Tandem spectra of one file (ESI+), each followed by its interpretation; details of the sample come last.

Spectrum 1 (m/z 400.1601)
{128.0705 [15]; 182.1542 [27] = C11H20NO+; 210.1491 [100] = C12H20NO2+ (loss of C6H6O7); 301.1437 [14]; 319.1177 [19] = C17H19O6+ (loss of CH7NO3); 319.1546 [14]; 337.1285 [17] = C17H21O7+ (loss of CH5NO2); 337.2127 [36]; 347.1124 [14] = C18H19O7+ (loss of 2 H2O + NH3); 347.1498 [22]; 365.1228 [33] = C18H21O8+ (loss of H2O + NH3); 365.1613 [23]; 382.2331 [13]; 383.1295 [18]}
The ion is C18H26NO9+. It comes off at 277 s.

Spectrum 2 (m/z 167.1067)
{79.0545 [5] = C6H7+ (loss of C4H8O2); 81.0701 [9] = C6H9+ (loss of C4H6O2); 84.9599 [27]; 93.0700 [9] = C7H9+ (loss of C3H6O2); 97.0649 [4] = C6H9O+ (loss of C4H6O); 102.9703 [6]; 105.0700 [5] = C8H9+ (loss of C2H6O2); 107.0856 [77] = C8H11+ (loss of C2H4O2); 109.0649 [22] = C7H9O+ (loss of C3H6O); 121.1013 [21] = C9H13+ (loss of CH2O2); 127.0754 [5] = C7H11O2+ (loss of C3H4); 131.0856 [6] = C10H11+ (loss of 2 H2O); 149.0962 [100] = C10H13O+ (loss of H2O); 167.1068 [75] = C10H15O2+ (precursor)}
The ion is C10H15O2+. It comes off at 277 s.

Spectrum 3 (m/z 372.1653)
{245.1179 [35] = C15H17O3+ (loss of C2H9NO5); 263.1282 [31] = C15H19O4+ (loss of C2H7NO4); 273.1125 [39] = C16H17O4+ (loss of CH9NO4); 273.1486 [24]; 291.1231 [60] = C16H19O5+ (loss of CH7NO3); 291.1596 [22]; 301.1075 [25] = C17H17O5+ (loss of H9NO3); 301.1443 [31]; 309.1341 [42] = C16H21O6+ (loss of CH5NO2); 319.1180 [66] = C17H19O6+ (loss of 2 H2O + NH3); 319.1547 [46]; 337.1288 [100] = C17H21O7+ (loss of H2O + NH3); 337.1653 [30]; 355.1393 [51] = C17H23O8+ (loss of NH3)}
Likely formula C17H22O8 ([M+NH4]+, ion C17H26NO8+). It comes off at 278 s.

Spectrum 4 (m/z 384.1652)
{257.1173 [24] = C16H17O3+ (loss of C2H9NO5); 275.1279 [32] = C16H19O4+ (loss of C2H7NO4); 285.1122 [32] = C17H17O4+ (loss of CH9NO4); 285.1490 [28]; 303.1229 [59] = C17H19O5+ (loss of CH7NO3); 303.1594 [27]; 313.1434 [24]; 321.1336 [44] = C17H21O6+ (loss of CH5NO2); 331.1176 [45] = C18H19O6+ (loss of 2 H2O + NH3); 331.1546 [52]; 349.1282 [100] = C18H21O7+ (loss of H2O + NH3); 349.1656 [43]; 367.1388 [78] = C18H23O8+ (loss of NH3); 367.1768 [25]}
Likely formula C18H22O8 ([M+NH4]+, ion C18H26NO8+). It comes off at 279 s.

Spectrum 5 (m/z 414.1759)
{89.0599 [33] = C4H9O2+; 99.0442 [22] = C5H7O2+; 115.0755 [100] = C6H11O2+; 133.0861 [22] = C6H13O3+; 273.1122 [9] = C16H17O4+ (loss of C3H11NO5); 287.1279 [14] = C17H19O4+ (loss of C2H9NO5); 315.1227 [16] = C18H19O5+ (loss of CH9NO4); 333.1335 [23] = C18H21O6+ (loss of CH7NO3); 333.1706 [11]; 351.1447 [13] = C18H23O7+ (loss of CH5NO2); 361.1282 [23] = C19H21O7+ (loss of 2 H2O + NH3); 361.1662 [14]; 379.1394 [34] = C19H23O8+ (loss of H2O + NH3); 397.1494 [16] = C19H25O9+ (loss of NH3)}
Likely formula C19H24O9 ([M+NH4]+, ion C19H28NO9+). It comes off at 279 s.

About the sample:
Source given for the study: environmental samples
Mass spectrometer: Q Exactive
Setting: coral reef
Material: reef water dissolved organic matter
Title: Moorea2021 Diel PearlJam Recharge
Tags: Coral reefs, DOM
